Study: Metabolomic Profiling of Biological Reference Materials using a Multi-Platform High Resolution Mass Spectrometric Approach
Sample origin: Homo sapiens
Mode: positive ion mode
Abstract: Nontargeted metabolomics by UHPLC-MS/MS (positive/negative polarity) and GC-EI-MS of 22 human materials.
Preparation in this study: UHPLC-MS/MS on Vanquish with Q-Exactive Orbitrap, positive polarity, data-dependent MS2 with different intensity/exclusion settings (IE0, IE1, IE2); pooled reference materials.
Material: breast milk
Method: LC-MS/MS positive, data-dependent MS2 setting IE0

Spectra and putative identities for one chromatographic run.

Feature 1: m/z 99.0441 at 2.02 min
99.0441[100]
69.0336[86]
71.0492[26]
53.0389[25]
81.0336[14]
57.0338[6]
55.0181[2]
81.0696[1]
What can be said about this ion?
Fragments: 71.0492 C4H7O+, 69.0336 C4H5O+. Ion formula C5H7O2+; adduct and structure open.

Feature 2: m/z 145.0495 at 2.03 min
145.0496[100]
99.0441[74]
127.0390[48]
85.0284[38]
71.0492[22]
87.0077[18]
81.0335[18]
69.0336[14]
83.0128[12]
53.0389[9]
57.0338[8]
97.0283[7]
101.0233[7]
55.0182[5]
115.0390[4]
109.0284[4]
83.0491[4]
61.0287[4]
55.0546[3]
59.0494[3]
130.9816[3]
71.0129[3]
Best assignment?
Main product ions: 127.0390 C6H7O3+, 99.0441 C5H7O2+, 85.0284 C4H5O2+. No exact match. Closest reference: Monomethyl glutaric acid, COC(=O)CCCC(=O)O ([M+H-H2O]+ 129.0546), shifted by +15.9949 (+O). That gives C6H9O4+. Most simply an extra oxygen (hydroxylated or oxidized form), position undetermined. Treat the relationship as a lead only.

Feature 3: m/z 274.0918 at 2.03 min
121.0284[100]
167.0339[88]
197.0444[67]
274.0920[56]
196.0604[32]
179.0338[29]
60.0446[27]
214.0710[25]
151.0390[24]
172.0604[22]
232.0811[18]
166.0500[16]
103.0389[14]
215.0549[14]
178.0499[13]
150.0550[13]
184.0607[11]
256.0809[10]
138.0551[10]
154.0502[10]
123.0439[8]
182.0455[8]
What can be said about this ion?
Ion formula C11H16NO7+; adduct and structure open. Likely class: Organooxygen compounds.

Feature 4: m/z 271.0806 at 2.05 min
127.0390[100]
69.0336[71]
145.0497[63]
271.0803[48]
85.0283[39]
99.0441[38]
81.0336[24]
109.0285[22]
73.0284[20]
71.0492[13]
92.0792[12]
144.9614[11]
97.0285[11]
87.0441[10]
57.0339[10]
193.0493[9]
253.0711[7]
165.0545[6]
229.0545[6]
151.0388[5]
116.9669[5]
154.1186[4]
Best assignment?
Fragment formulas: 145.0497 C6H9O4+, 127.0390 C6H7O3+, 99.0441 C5H7O2+, 85.0283 C4H5O2+, 81.0336 C5H5O+, 69.0336 C4H5O+. Level 3: related to the [M+H]+ ion of 4,6-O-Benzylidene-D-glucopyranose, OC1OC2COC(c3ccccc3)OC2C(O)C1O, with +O -CH2 (+1.9793 Da). Ion C12H15O7+, neutral C12H14O7. The link is tentative.

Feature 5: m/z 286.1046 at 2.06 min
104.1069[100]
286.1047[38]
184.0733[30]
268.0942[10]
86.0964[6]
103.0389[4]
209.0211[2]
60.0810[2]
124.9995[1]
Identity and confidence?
Main product ions: 268.0942 C9H19NO6P+, 184.0733 C5H15NO4P+, 104.1069 C5H14NO+, 86.0964 C5H12N+. Ion formula C9H21NO7P+; adduct and structure open.
Chance of each structure: alpha-lysophosphatidylcholine, C[N+](C)(C)CCOP(=O)(O)OCC(CO)OC=O as [M+H]+: 0.23 | C[N+](C)(C)CCOP(=O)([O-])OCC(O)COC=O as [M+H]+ (in silico): 0.14 | not listed: 0.63

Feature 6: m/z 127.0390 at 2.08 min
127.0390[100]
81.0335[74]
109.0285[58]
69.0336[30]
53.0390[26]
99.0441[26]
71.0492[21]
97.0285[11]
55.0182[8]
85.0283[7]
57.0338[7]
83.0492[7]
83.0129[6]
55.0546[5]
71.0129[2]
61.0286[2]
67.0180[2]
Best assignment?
Ion formula C6H7O3+; adduct and structure open.

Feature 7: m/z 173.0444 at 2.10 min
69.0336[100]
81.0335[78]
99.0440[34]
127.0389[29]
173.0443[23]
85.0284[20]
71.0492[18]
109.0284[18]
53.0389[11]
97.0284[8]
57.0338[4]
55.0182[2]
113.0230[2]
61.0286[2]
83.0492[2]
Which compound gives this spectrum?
Assigned ions: 127.0389 C6H7O3+, 99.0440 C5H7O2+, 85.0284 C4H5O2+, 81.0335 C5H5O+, 71.0492 C4H7O+, 69.0336 C4H5O+. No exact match. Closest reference: Monomethyl glutaric acid, COC(=O)CCCC(=O)O ([M+H-H2O]+ 129.0546), shifted by +43.9898 (+CO2). That gives C7H9O5+. The scaffold is a hypothesis.

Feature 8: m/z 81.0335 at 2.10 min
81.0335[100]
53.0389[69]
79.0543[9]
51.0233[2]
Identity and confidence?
Ion formula C5H5O+; adduct and structure open.

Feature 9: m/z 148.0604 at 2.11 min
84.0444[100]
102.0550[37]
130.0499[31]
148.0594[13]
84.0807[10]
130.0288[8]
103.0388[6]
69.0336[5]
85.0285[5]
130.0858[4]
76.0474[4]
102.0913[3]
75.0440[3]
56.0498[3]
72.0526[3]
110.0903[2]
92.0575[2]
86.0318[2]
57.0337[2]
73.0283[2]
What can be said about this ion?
Losses: H2O (water) to 130.0499, CH2O2 (formic acid (or H2O + CO)) to 102.0550. C5H9NO4, seen as [M+H]+. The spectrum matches glutamic acid, NC(CCC(=O)O)C(=O)O (MSI level 2). Stereochemistry is not determined. Class: Organic acids and derivatives > Carboxylic acids and derivatives.

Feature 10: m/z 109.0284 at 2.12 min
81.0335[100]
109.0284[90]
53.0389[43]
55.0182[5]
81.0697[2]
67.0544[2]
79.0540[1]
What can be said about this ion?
Fragment formulas: 81.0335 C5H5O+, 53.0389 C4H5+. Ion formula C6H5O2+; adduct and structure open.

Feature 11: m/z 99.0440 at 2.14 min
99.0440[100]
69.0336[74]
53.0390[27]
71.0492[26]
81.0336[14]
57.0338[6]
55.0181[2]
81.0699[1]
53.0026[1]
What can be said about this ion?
Fragment formulas: 81.0336 C5H5O+, 71.0492 C4H7O+, 69.0336 C4H5O+, 57.0338 C3H5O+, 53.0390 C4H5+. Ion formula C5H7O2+; adduct and structure open.

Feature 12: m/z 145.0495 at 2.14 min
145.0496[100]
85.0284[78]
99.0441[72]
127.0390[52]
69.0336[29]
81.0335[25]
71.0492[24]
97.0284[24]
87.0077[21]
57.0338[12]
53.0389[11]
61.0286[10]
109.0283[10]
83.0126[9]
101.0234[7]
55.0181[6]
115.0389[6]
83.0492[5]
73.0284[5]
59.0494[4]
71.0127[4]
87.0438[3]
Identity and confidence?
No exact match. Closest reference: Monomethyl glutaric acid, COC(=O)CCCC(=O)O ([M+H-H2O]+ 129.0546), shifted by +15.9949 (+O). Ion formula C6H9O4+. Most simply an extra oxygen (hydroxylated or oxidized form), position undetermined. Treat the relationship as a lead only.

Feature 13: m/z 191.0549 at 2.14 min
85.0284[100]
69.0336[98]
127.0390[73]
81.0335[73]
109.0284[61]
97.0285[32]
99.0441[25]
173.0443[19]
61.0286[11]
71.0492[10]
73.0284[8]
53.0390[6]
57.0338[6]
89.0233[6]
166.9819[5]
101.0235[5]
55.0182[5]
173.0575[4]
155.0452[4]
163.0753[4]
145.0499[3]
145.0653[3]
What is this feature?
Fragment formulas: 127.0390 C6H7O3+, 85.0284 C4H5O2+, 69.0336 C4H5O+. Level 3: related to the [M+H]+ ion of Glucono-1,5-lactone, O=C1OC(CO)C(O)C(O)C1O, with +C (+12.0000 Da). Ion C7H11O6+, neutral C7H10O6. The formula is firmer than the structure.

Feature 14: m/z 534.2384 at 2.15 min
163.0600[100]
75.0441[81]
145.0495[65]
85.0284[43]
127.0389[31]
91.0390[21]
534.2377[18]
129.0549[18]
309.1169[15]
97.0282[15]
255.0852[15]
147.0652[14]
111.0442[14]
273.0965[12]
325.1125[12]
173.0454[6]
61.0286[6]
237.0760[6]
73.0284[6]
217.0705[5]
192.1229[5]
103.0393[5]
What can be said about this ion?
Fragments: 163.0600 C6H11O5+, 145.0495 C6H9O4+, 75.0441 C3H7O2+. C20H40NO15+; most likely C20H36O15 as [M+NH4]+. No structure assigned.

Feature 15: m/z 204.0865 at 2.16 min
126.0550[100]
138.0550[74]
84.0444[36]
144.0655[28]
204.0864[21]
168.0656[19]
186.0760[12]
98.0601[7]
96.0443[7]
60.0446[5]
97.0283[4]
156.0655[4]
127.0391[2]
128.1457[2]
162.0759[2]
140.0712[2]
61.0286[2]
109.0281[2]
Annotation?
Peaks explained: 186.0760 C8H12NO4+, 168.0656 C8H10NO3+, 144.0655 C6H10NO3+, 138.0550 C7H8NO2+, 126.0550 C6H8NO2+, 84.0444 C4H6NO+. Ion formula C8H14NO5+; adduct and structure open. Likely class: Organooxygen compounds.

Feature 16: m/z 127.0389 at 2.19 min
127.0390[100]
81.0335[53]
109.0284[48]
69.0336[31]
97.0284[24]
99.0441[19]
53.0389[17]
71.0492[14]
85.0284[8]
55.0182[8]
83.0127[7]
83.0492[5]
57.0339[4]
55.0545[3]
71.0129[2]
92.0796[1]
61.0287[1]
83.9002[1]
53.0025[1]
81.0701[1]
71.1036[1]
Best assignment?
Assigned ions: 109.0284 C6H5O2+, 97.0284 C5H5O2+, 81.0335 C5H5O+, 69.0336 C4H5O+. Ion formula C6H7O3+; adduct and structure open.

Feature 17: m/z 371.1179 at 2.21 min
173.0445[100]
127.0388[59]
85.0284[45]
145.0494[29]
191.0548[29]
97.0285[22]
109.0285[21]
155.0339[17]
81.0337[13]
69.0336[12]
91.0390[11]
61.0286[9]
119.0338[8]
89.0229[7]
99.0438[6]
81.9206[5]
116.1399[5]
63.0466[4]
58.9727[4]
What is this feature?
Fragment formulas: 173.0445 C7H9O5+, 127.0388 C6H7O3+, 85.0284 C4H5O2+. C13H23O12+; most likely C13H22O12 as [M+H]+. No structure assigned. Likely class: Organooxygen compounds.

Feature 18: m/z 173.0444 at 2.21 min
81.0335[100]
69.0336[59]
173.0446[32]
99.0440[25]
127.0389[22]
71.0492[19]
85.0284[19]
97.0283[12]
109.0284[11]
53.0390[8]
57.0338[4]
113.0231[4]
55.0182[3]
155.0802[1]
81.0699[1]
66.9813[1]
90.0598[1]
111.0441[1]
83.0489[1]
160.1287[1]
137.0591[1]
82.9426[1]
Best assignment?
Main product ions: 127.0389 C6H7O3+, 99.0440 C5H7O2+, 85.0284 C4H5O2+, 81.0335 C5H5O+, 71.0492 C4H7O+, 69.0336 C4H5O+. Ion formula C7H9O5+; adduct and structure open.

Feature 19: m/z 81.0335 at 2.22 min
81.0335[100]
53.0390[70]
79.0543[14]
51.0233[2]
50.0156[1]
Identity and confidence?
Ion formula C5H5O+; adduct and structure open.

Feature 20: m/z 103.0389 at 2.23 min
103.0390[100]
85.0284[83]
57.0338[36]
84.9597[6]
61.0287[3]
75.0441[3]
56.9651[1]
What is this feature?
Main product ions: 85.0284 C4H5O2+, 57.0338 C3H5O+. Best ion formula, uncertain: C4H7O3+.
